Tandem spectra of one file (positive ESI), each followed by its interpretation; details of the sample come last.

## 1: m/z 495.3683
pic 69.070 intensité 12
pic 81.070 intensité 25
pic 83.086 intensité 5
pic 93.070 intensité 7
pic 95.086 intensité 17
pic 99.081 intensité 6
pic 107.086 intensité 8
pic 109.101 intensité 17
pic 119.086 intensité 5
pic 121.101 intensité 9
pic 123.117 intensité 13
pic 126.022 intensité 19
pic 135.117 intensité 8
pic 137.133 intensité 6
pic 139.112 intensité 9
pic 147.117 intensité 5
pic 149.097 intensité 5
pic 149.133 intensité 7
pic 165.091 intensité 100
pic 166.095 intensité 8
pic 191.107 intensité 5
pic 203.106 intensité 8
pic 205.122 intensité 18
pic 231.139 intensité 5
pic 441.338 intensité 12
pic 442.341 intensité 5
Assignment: C29H51O6+; most likely C29H50O6 as [M+H]+. No structure assigned. Confidence 0.92. tR 4.7 min.
Fragment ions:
- 69.070 = C5H9+
- 81.070 = C6H9+
- 83.086 = C6H11+
- 93.070 = C7H9+
- 95.086 = C7H11+
- 99.081 = C6H11O+
- 107.086 = C8H11+
- 109.101 = C8H13+
- 119.086 = C9H11+
- 121.101 = C9H13+
- 123.117 = C9H15+
- 135.117 = C10H15+
- 137.133 = C10H17+
- 139.112 = C9H15O+
- 147.117 = C11H15+
- 149.097 = C10H13O+
- 149.133 = C11H17+
- 165.091 = C10H13O2+
- 191.107 = C12H15O2+
- 203.106 = C13H15O2+
- 205.122 = C13H17O2+
- 231.139 = C15H19O2+
- 441.338 = C29H45O3+ (loss of 3 H2O)

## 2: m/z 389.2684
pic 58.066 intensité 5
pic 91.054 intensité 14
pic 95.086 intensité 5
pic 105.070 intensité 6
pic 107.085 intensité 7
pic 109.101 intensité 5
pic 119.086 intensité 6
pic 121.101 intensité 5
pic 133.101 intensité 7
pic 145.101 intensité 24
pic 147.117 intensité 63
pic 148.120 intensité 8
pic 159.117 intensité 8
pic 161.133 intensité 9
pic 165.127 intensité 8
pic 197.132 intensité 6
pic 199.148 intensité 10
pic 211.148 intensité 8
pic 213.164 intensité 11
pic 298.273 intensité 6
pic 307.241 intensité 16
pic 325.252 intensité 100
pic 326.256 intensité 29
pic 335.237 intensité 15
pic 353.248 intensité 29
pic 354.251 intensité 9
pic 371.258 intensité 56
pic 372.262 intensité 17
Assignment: Ion formula C24H37O4+; adduct and structure open. Confidence 1.00. tR 4.8 min.
Fragment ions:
- 91.054 = C7H7+
- 95.086 = C7H11+
- 105.070 = C8H9+
- 107.085 = C8H11+
- 109.101 = C8H13+
- 119.086 = C9H11+
- 121.101 = C9H13+
- 133.101 = C10H13+
- 145.101 = C11H13+
- 147.117 = C11H15+
- 159.117 = C12H15+
- 161.133 = C12H17+
- 165.127 = C11H17O+
- 197.132 = C15H17+ (loss of C9H20O4)
- 199.148 = C15H19+ (loss of C9H18O4)
- 211.148 = C16H19+ (loss of C8H18O4)
- 213.164 = C16H21+ (loss of C8H16O4)
- 307.241 = C23H31+ (loss of CH6O4)
- 325.252 = C23H33O+ (loss of CH2O2 + H2O)
- 335.237 = C24H31O+ (loss of 3 H2O)
- 353.248 = C24H33O2+ (loss of 2 H2O)
- 371.258 = C24H35O3+ (loss of H2O)

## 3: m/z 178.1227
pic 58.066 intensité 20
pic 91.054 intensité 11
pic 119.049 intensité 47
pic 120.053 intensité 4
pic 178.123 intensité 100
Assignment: Ion formula C11H16NO+; adduct and structure open. Likely class: Benzene and substituted derivatives. Confidence 1.00. tR 4.9 min.
Possible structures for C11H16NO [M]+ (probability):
- 0.34 (3-formylphenyl)methyl-trimethylazanium, C[N+](C)(C)Cc1cccc(C=O)c1
- 0.27 (2-formylphenyl)methyl-trimethylazanium, C[N+](C)(C)Cc1ccccc1C=O
- 0.16 trimethyl(phenacyl)azanium, C[N+](C)(C)CC(=O)c1ccccc1
- 0.04 (4-formylphenyl)methyl-trimethylazanium, C[N+](C)(C)Cc1ccc(C=O)cc1
- 0.19 not listed
Fragment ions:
- 58.066 = C3H8N+ (loss of C8H8O)
- 91.054 = C7H7+ (loss of C4H9NO)
- 119.049 = C8H7O+ (loss of C3H9N)
- 178.123 = C11H16NO+ precursor

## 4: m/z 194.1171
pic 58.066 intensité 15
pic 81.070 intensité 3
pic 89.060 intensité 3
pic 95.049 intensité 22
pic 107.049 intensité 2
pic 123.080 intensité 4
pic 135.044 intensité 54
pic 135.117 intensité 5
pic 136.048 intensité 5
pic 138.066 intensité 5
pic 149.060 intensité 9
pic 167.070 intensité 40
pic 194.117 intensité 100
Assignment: Ion formula C11H16NO2+; adduct and structure open. Confidence 0.97. tR 4.9 min.
Fragment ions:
- 58.066 = C3H8N+ (loss of C8H8O2)
- 81.070 = C6H9+ (loss of C5H7NO2)
- 95.049 = C6H7O+ (loss of C5H9NO)
- 107.049 = C7H7O+ (loss of C4H9NO)
- 123.080 = C8H11O+ (loss of C3H5NO)
- 135.044 = C8H7O2+ (loss of C3H9N)
- 135.117 = C10H15+ (loss of CHNO2)
- 149.060 = C9H9O2+ (loss of C2H7N)
- 194.117 = C11H16NO2+ precursor

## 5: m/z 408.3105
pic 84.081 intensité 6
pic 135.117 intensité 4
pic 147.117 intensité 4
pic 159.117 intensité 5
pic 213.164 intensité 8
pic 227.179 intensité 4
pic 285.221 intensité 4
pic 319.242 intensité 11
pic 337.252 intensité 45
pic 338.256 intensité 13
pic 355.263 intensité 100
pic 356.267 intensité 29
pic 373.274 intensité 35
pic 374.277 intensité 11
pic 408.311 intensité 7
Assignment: Ion formula C24H42NO4+; adduct and structure open. Likely class: Steroids and steroid derivatives. Confidence 1.00. tR 5.0 min.
Fragment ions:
- 135.117 = C10H15+
- 147.117 = C11H15+
- 159.117 = C12H15+
- 213.164 = C16H21+ (loss of C8H21NO4)
- 319.242 = C24H31+ (loss of H11NO4)
- 337.252 = C24H33O+ (loss of H9NO3)
- 355.263 = C24H35O2+ (loss of 2 H2O + NH3)
- 373.274 = C24H37O3+ (loss of H2O + NH3)
- 408.311 = C24H42NO4+ precursor

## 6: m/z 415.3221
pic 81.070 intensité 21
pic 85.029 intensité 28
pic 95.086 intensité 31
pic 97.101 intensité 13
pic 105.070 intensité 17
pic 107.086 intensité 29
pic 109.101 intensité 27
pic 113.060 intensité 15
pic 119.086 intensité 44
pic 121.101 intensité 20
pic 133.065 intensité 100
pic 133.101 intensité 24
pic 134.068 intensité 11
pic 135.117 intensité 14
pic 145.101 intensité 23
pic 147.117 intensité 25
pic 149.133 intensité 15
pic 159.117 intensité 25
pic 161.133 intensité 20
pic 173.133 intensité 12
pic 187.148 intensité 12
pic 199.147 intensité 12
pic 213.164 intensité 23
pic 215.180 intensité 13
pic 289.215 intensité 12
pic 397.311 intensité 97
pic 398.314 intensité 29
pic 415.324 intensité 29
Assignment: Ion formula C27H43O3+; adduct and structure open. Confidence 1.00. tR 5.0 min.
Fragment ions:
- 81.070 = C6H9+
- 85.029 = C4H5O2+
- 95.086 = C7H11+
- 97.101 = C7H13+
- 105.070 = C8H9+
- 107.086 = C8H11+
- 109.101 = C8H13+
- 113.060 = C6H9O2+
- 119.086 = C9H11+
- 121.101 = C9H13+
- 133.065 = C9H9O+
- 133.101 = C10H13+
- 135.117 = C10H15+
- 145.101 = C11H13+
- 147.117 = C11H15+
- 149.133 = C11H17+
- 159.117 = C12H15+
- 161.133 = C12H17+
- 173.133 = C13H17+
- 187.148 = C14H19+
- 199.147 = C15H19+
- 213.164 = C16H21+
- 215.180 = C16H23+
- 289.215 = C19H29O2+ (loss of C8H14O)
- 397.311 = C27H41O2+ (loss of H2O)
- 415.324 = C27H43O3+ precursor

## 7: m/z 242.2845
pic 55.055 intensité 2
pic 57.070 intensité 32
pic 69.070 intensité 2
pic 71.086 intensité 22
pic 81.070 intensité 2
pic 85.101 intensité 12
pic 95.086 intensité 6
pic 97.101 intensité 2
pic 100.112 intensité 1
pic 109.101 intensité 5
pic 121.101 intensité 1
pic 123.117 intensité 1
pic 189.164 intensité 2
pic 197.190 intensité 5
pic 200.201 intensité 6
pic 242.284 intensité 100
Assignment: Ion formula C16H36N+; adduct and structure open. Confidence 1.00. tR 5.0 min.
Fragment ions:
- 55.055 = C4H7+ (loss of C12H29N)
- 57.070 = C4H9+ (loss of C12H27N)
- 69.070 = C5H9+ (loss of C11H27N)
- 71.086 = C5H11+ (loss of C11H25N)
- 85.101 = C6H13+ (loss of C10H23N)
- 97.101 = C7H13+ (loss of C9H23N)
- 100.112 = C6H14N+ (loss of C10H22)
- 242.284 = C16H36N+ precursor

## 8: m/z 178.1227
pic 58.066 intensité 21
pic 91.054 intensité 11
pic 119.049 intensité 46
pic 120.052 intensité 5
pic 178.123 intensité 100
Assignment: Ion formula C11H16NO+; adduct and structure open. Confidence 1.00. tR 5.1 min.
Possible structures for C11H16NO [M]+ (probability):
- 0.34 (3-formylphenyl)methyl-trimethylazanium, C[N+](C)(C)Cc1cccc(C=O)c1
- 0.27 (2-formylphenyl)methyl-trimethylazanium, C[N+](C)(C)Cc1ccccc1C=O
- 0.16 trimethyl(phenacyl)azanium, C[N+](C)(C)CC(=O)c1ccccc1
- 0.04 (4-formylphenyl)methyl-trimethylazanium, C[N+](C)(C)Cc1ccc(C=O)cc1
- 0.19 not listed
Fragment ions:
- 58.066 = C3H8N+ (loss of C8H8O)
- 91.054 = C7H7+ (loss of C4H9NO)
- 119.049 = C8H7O+ (loss of C3H9N)
- 178.123 = C11H16NO+ precursor

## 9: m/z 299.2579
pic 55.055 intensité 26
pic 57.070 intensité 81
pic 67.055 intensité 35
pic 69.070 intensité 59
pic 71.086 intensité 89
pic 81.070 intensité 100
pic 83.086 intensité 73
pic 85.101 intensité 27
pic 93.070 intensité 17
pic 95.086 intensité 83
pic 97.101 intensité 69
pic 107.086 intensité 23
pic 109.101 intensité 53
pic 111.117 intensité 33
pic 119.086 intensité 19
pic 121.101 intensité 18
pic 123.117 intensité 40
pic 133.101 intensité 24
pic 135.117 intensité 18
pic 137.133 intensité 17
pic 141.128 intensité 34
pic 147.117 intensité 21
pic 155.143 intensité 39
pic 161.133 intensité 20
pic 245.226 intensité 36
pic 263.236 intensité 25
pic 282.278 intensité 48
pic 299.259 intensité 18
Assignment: Ion formula C18H35O3+; adduct and structure open. Likely class: Fatty Acyls. May be an in-source fragment. Confidence 1.00. tR 5.1 min.
Fragment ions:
- 55.055 = C4H7+
- 57.070 = C4H9+
- 67.055 = C5H7+
- 69.070 = C5H9+
- 71.086 = C5H11+
- 81.070 = C6H9+
- 83.086 = C6H11+
- 85.101 = C6H13+
- 93.070 = C7H9+
- 95.086 = C7H11+
- 97.101 = C7H13+
- 107.086 = C8H11+ (loss of C10H24O3)
- 109.101 = C8H13+ (loss of C10H22O3)
- 111.117 = C8H15+ (loss of C10H20O3)
- 119.086 = C9H11+ (loss of C9H24O3)
- 121.101 = C9H13+ (loss of C9H22O3)
- 123.117 = C9H15+ (loss of C9H20O3)
- 133.101 = C10H13+ (loss of C8H22O3)
- 135.117 = C10H15+ (loss of C8H20O3)
- 137.133 = C10H17+ (loss of C8H18O3)
- 141.128 = C9H17O+ (loss of C9H18O2)
- 147.117 = C11H15+ (loss of C7H20O3)
- 155.143 = C10H19O+ (loss of C8H16O2)
- 161.133 = C12H17+ (loss of C6H18O3)
- 245.226 = C18H29+ (loss of 3 H2O)
- 263.236 = C18H31O+ (loss of 2 H2O)
- 299.259 = C18H35O3+ precursor

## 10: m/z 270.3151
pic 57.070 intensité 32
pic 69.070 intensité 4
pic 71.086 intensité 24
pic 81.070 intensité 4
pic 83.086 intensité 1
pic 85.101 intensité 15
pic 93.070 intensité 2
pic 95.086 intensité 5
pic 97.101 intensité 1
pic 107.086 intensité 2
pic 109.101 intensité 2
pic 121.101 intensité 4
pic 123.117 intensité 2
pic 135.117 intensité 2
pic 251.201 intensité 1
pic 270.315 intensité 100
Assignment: Ion formula C18H40N+; adduct and structure open. May be an in-source fragment. Confidence 1.00. tR 5.1 min.
Fragment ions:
- 57.070 = C4H9+
- 69.070 = C5H9+
- 71.086 = C5H11+ (loss of C13H29N)
- 83.086 = C6H11+ (loss of C12H29N)
- 85.101 = C6H13+ (loss of C12H27N)
- 97.101 = C7H13+ (loss of C11H27N)
- 270.315 = C18H40N+ precursor

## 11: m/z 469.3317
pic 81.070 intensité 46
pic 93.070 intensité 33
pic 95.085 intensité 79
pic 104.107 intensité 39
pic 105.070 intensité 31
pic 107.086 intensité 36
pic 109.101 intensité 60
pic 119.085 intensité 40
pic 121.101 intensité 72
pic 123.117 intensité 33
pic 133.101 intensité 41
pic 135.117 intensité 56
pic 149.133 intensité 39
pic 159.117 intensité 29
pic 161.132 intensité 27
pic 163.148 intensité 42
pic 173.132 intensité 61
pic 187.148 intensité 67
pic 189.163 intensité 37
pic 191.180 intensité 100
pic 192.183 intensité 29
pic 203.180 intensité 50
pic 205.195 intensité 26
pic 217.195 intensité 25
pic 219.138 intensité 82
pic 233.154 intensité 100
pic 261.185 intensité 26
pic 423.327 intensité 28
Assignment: Ion formula C30H45O4+; adduct and structure open. Likely class: Prenol lipids. Confidence 1.00. tR 5.1 min.
Fragment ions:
- 81.070 = C6H9+
- 93.070 = C7H9+
- 95.085 = C7H11+
- 105.070 = C8H9+
- 107.086 = C8H11+
- 109.101 = C8H13+
- 119.085 = C9H11+
- 121.101 = C9H13+
- 123.117 = C9H15+
- 133.101 = C10H13+
- 135.117 = C10H15+
- 149.133 = C11H17+
- 159.117 = C12H15+
- 161.132 = C12H17+
- 163.148 = C12H19+
- 173.132 = C13H17+
- 187.148 = C14H19+
- 189.163 = C14H21+
- 191.180 = C14H23+
- 203.180 = C15H23+
- 205.195 = C15H25+
- 217.195 = C16H25+
- 219.138 = C14H19O2+
- 233.154 = C15H21O2+
- 261.185 = C17H25O2+
- 423.327 = C29H43O2+ (loss of CH2O2)

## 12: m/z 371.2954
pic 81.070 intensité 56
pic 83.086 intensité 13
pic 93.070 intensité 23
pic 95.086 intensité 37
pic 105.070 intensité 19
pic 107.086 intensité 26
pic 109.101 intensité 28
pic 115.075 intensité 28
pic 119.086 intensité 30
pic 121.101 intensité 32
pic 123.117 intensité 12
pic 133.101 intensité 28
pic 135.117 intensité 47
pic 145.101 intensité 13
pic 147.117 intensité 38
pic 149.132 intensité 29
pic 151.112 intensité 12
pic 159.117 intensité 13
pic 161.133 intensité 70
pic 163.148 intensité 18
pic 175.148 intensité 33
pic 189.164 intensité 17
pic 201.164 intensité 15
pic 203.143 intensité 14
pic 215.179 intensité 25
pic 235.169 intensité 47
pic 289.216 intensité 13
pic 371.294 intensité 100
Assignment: Ion formula C25H39O2+; adduct and structure open. Confidence 1.00. tR 5.1 min.
Fragment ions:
- 81.070 = C6H9+
- 83.086 = C6H11+
- 93.070 = C7H9+
- 95.086 = C7H11+
- 105.070 = C8H9+
- 107.086 = C8H11+
- 109.101 = C8H13+
- 115.075 = C6H11O2+
- 119.086 = C9H11+
- 121.101 = C9H13+
- 123.117 = C9H15+
- 133.101 = C10H13+
- 135.117 = C10H15+
- 145.101 = C11H13+
- 147.117 = C11H15+
- 149.132 = C11H17+
- 151.112 = C10H15O+
- 159.117 = C12H15+
- 161.133 = C12H17+
- 163.148 = C12H19+
- 175.148 = C13H19+ (loss of C12H20O2)
- 189.164 = C14H21+ (loss of C11H18O2)
- 201.164 = C15H21+ (loss of C10H18O2)
- 203.143 = C14H19O+ (loss of C11H20O)
- 215.179 = C16H23+ (loss of C9H16O2)
- 235.169 = C15H23O2+ (loss of C10H16)
- 289.216 = C19H29O2+ (loss of C6H10)
- 371.294 = C25H39O2+ precursor

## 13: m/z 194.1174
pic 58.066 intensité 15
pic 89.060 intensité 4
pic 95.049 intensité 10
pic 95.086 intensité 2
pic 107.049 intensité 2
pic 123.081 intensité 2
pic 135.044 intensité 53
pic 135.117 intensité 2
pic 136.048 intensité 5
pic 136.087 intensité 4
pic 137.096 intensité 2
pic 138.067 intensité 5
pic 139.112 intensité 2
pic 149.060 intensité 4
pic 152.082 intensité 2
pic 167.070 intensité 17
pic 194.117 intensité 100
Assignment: Ion formula C11H16NO2+; adduct and structure open. Confidence 0.97. tR 5.1 min.
Fragment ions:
- 58.066 = C3H8N+ (loss of C8H8O2)
- 95.049 = C6H7O+ (loss of C5H9NO)
- 95.086 = C7H11+ (loss of C4H5NO2)
- 107.049 = C7H7O+ (loss of C4H9NO)
- 123.081 = C8H11O+ (loss of C3H5NO)
- 135.044 = C8H7O2+ (loss of C3H9N)
- 135.117 = C10H15+ (loss of CHNO2)
- 137.096 = C9H13O+ (loss of C2H3NO)
- 139.112 = C9H15O+ (loss of C2HNO)
- 149.060 = C9H9O2+ (loss of C2H7N)
- 194.117 = C11H16NO2+ precursor

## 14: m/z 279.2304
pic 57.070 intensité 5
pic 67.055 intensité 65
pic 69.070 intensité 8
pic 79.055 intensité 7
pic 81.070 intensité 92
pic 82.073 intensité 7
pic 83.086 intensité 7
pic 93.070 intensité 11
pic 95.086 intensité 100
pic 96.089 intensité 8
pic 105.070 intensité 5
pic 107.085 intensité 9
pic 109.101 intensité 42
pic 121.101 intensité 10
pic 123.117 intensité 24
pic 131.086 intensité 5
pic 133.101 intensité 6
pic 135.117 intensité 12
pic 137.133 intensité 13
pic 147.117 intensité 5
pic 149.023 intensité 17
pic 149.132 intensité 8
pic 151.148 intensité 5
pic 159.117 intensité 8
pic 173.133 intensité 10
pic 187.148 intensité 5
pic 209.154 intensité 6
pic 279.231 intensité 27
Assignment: Ion formula C18H31O2+; adduct and structure open. Confidence 1.00. tR 5.2 min.
Fragment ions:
- 57.070 = C4H9+
- 67.055 = C5H7+
- 69.070 = C5H9+
- 79.055 = C6H7+
- 81.070 = C6H9+ (loss of C12H22O2)
- 83.086 = C6H11+ (loss of C12H20O2)
- 93.070 = C7H9+ (loss of C11H22O2)
- 95.086 = C7H11+ (loss of C11H20O2)
- 105.070 = C8H9+ (loss of C10H22O2)
- 107.085 = C8H11+ (loss of C10H20O2)
- 109.101 = C8H13+ (loss of C10H18O2)
- 121.101 = C9H13+ (loss of C9H18O2)
- 123.117 = C9H15+ (loss of C9H16O2)
- 131.086 = C10H11+ (loss of C8H20O2)
- 133.101 = C10H13+ (loss of C8H18O2)
- 135.117 = C10H15+ (loss of C8H16O2)
- 137.133 = C10H17+ (loss of C8H14O2)
- 147.117 = C11H15+ (loss of C7H16O2)
- 149.132 = C11H17+ (loss of C7H14O2)
- 151.148 = C11H19+ (loss of C7H12O2)
- 209.154 = C13H21O2+ (loss of C5H10)
- 279.231 = C18H31O2+ precursor

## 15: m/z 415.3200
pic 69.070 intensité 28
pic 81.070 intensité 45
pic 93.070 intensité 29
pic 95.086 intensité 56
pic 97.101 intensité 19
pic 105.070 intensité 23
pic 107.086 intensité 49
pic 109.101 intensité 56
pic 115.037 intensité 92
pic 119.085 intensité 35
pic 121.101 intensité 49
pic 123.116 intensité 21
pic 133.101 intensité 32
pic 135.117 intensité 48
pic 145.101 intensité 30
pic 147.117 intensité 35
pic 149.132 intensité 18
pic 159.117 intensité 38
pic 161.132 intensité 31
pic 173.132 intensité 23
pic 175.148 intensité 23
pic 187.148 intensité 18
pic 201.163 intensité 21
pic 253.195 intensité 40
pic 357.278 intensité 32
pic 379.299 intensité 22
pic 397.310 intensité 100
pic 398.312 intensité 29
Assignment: Ion formula C27H43O3+; adduct and structure open. Likely class: Steroids and steroid derivatives. Confidence 0.99. tR 5.2 min.
Fragment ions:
- 69.070 = C5H9+
- 81.070 = C6H9+
- 93.070 = C7H9+
- 95.086 = C7H11+
- 97.101 = C7H13+
- 105.070 = C8H9+
- 107.086 = C8H11+
- 109.101 = C8H13+
- 119.085 = C9H11+
- 121.101 = C9H13+
- 123.116 = C9H15+
- 133.101 = C10H13+
- 135.117 = C10H15+
- 145.101 = C11H13+
- 147.117 = C11H15+
- 149.132 = C11H17+
- 159.117 = C12H15+
- 161.132 = C12H17+
- 173.132 = C13H17+
- 175.148 = C13H19+
- 187.148 = C14H19+
- 201.163 = C15H21+
- 253.195 = C19H25+ (loss of C8H18O3)
- 357.278 = C24H37O2+ (loss of C3H6O)
- 379.299 = C27H39O+ (loss of 2 H2O)
- 397.310 = C27H41O2+ (loss of H2O)

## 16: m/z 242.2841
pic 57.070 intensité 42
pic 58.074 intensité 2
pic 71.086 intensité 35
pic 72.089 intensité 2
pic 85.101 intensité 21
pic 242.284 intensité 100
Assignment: Ion formula C16H36N+; adduct and structure open. Confidence 1.00. tR 5.2 min.
Fragment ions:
- 57.070 = C4H9+ (loss of C12H27N)
- 71.086 = C5H11+ (loss of C11H25N)
- 85.101 = C6H13+ (loss of C10H23N)
- 242.284 = C16H36N+ precursor

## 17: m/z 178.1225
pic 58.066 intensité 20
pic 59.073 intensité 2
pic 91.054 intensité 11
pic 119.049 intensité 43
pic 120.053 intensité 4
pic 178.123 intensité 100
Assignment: Ion formula C11H16NO+; adduct and structure open. Likely class: Benzene and substituted derivatives. Confidence 1.00. tR 5.2 min.
Possible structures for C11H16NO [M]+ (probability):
- 0.34 (3-formylphenyl)methyl-trimethylazanium, C[N+](C)(C)Cc1cccc(C=O)c1
- 0.27 (2-formylphenyl)methyl-trimethylazanium, C[N+](C)(C)Cc1ccccc1C=O
- 0.16 trimethyl(phenacyl)azanium, C[N+](C)(C)CC(=O)c1ccccc1
- 0.04 (4-formylphenyl)methyl-trimethylazanium, C[N+](C)(C)Cc1ccc(C=O)cc1
- 0.19 not listed
Fragment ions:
- 58.066 = C3H8N+ (loss of C8H8O)
- 91.054 = C7H7+ (loss of C4H9NO)
- 119.049 = C8H7O+ (loss of C3H9N)
- 178.123 = C11H16NO+ precursor

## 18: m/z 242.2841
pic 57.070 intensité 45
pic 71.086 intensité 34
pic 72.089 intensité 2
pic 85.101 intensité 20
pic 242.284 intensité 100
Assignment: Ion formula C16H36N+; adduct and structure open. Confidence 1.00. tR 5.4 min.
Fragment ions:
- 57.070 = C4H9+ (loss of C12H27N)
- 71.086 = C5H11+ (loss of C11H25N)
- 85.101 = C6H13+ (loss of C10H23N)
- 242.284 = C16H36N+ precursor

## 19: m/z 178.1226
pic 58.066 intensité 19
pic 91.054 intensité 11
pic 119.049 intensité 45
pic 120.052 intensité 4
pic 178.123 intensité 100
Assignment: Ion formula C11H16NO+; adduct and structure open. Confidence 1.00. tR 5.4 min.
Possible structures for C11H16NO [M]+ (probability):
- 0.34 (3-formylphenyl)methyl-trimethylazanium, C[N+](C)(C)Cc1cccc(C=O)c1
- 0.27 (2-formylphenyl)methyl-trimethylazanium, C[N+](C)(C)Cc1ccccc1C=O
- 0.16 trimethyl(phenacyl)azanium, C[N+](C)(C)CC(=O)c1ccccc1
- 0.04 (4-formylphenyl)methyl-trimethylazanium, C[N+](C)(C)Cc1ccc(C=O)cc1
- 0.19 not listed
Fragment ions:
- 58.066 = C3H8N+ (loss of C8H8O)
- 91.054 = C7H7+ (loss of C4H9NO)
- 119.049 = C8H7O+ (loss of C3H9N)
- 178.123 = C11H16NO+ precursor

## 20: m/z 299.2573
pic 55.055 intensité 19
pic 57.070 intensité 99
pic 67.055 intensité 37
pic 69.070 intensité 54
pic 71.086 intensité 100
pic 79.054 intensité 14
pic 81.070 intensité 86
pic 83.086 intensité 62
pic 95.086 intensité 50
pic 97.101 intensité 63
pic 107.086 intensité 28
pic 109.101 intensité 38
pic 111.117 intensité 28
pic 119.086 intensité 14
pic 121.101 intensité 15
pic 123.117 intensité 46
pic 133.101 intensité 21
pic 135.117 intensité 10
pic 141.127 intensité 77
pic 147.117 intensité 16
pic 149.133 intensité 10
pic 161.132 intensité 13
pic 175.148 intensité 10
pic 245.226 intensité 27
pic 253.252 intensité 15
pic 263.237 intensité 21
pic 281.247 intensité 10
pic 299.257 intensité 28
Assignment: Ion formula C18H35O3+; adduct and structure open. Likely class: Fatty Acyls. Confidence 1.00. tR 5.4 min.
Fragment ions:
- 55.055 = C4H7+
- 57.070 = C4H9+
- 67.055 = C5H7+
- 69.070 = C5H9+
- 71.086 = C5H11+
- 79.054 = C6H7+
- 81.070 = C6H9+
- 83.086 = C6H11+
- 95.086 = C7H11+
- 97.101 = C7H13+
- 107.086 = C8H11+ (loss of C10H24O3)
- 109.101 = C8H13+ (loss of C10H22O3)
- 111.117 = C8H15+ (loss of C10H20O3)
- 119.086 = C9H11+ (loss of C9H24O3)
- 121.101 = C9H13+ (loss of C9H22O3)
- 123.117 = C9H15+ (loss of C9H20O3)
- 133.101 = C10H13+ (loss of C8H22O3)
- 135.117 = C10H15+ (loss of C8H20O3)
- 141.127 = C9H17O+ (loss of C9H18O2)
- 147.117 = C11H15+ (loss of C7H20O3)
- 149.133 = C11H17+ (loss of C7H18O3)
- 161.132 = C12H17+ (loss of C6H18O3)
- 245.226 = C18H29+ (loss of 3 H2O)
- 253.252 = C17H33O+ (loss of CH2O2)
- 263.237 = C18H31O+ (loss of 2 H2O)
- 281.247 = C18H33O2+ (loss of H2O)
- 299.257 = C18H35O3+ precursor

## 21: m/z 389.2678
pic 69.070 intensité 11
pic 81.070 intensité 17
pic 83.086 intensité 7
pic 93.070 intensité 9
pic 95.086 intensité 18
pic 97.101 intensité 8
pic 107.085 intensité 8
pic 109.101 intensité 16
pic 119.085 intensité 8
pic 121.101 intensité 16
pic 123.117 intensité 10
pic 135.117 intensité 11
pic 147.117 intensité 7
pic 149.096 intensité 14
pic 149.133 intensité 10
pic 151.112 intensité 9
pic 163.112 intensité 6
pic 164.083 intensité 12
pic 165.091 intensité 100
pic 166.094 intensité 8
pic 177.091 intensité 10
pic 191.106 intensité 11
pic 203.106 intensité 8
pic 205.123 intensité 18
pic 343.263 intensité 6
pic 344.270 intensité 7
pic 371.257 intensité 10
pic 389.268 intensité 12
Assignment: Ion formula C24H37O4+; adduct and structure open. Confidence 0.99. tR 5.4 min.
Fragment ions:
- 69.070 = C5H9+
- 81.070 = C6H9+
- 83.086 = C6H11+
- 93.070 = C7H9+
- 95.086 = C7H11+
- 97.101 = C7H13+
- 107.085 = C8H11+
- 109.101 = C8H13+
- 119.085 = C9H11+
- 121.101 = C9H13+
- 123.117 = C9H15+
- 135.117 = C10H15+
- 147.117 = C11H15+
- 149.096 = C10H13O+
- 149.133 = C11H17+
- 151.112 = C10H15O+
- 163.112 = C11H15O+
- 164.083 = C10H12O2+•
- 165.091 = C10H13O2+
- 177.091 = C11H13O2+
- 191.106 = C12H15O2+ (loss of C12H22O2)
- 203.106 = C13H15O2+ (loss of C11H22O2)
- 205.123 = C13H17O2+ (loss of C11H20O2)
- 343.263 = C23H35O2+ (loss of CH2O2)
- 371.257 = C24H35O3+ (loss of H2O)
- 389.268 = C24H37O4+ precursor

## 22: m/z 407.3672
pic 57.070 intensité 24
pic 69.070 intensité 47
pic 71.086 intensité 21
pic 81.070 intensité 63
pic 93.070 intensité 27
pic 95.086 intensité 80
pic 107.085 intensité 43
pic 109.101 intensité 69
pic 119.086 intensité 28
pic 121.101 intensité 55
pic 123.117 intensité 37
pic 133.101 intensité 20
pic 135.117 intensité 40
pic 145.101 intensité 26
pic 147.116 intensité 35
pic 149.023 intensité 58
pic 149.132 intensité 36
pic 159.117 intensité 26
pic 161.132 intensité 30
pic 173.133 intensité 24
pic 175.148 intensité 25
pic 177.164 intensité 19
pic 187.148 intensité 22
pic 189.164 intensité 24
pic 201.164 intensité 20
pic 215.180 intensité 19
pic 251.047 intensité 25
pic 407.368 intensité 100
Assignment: Ion formula C30H47+; adduct and structure open. Confidence 0.97. tR 5.5 min.
Fragment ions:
- 57.070 = C4H9+
- 69.070 = C5H9+
- 71.086 = C5H11+
- 81.070 = C6H9+
- 93.070 = C7H9+
- 95.086 = C7H11+
- 107.085 = C8H11+
- 109.101 = C8H13+
- 119.086 = C9H11+
- 121.101 = C9H13+
- 123.117 = C9H15+
- 133.101 = C10H13+
- 135.117 = C10H15+
- 145.101 = C11H13+
- 147.116 = C11H15+
- 149.132 = C11H17+
- 159.117 = C12H15+
- 161.132 = C12H17+
- 173.133 = C13H17+
- 175.148 = C13H19+
- 177.164 = C13H21+
- 187.148 = C14H19+
- 189.164 = C14H21+
- 201.164 = C15H21+
- 215.180 = C16H23+ (loss of C14H24)
- 407.368 = C30H47+ precursor

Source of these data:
Source: Mus musculus
MS platform: Q Exactive
Preparation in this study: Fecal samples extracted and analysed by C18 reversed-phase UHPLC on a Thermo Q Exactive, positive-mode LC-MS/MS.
Strain: C57BL/6N
Method: C18 RP UHPLC, Q Exactive, positive mode
Material: feces
Time: day 4 of sleep disruption
Medium: high-fat diet
Treatment: control (no sleep disruption)
Latitude and longitude as deposited: 42.06 N, 87.67 W
Title: ONR MouseStudy
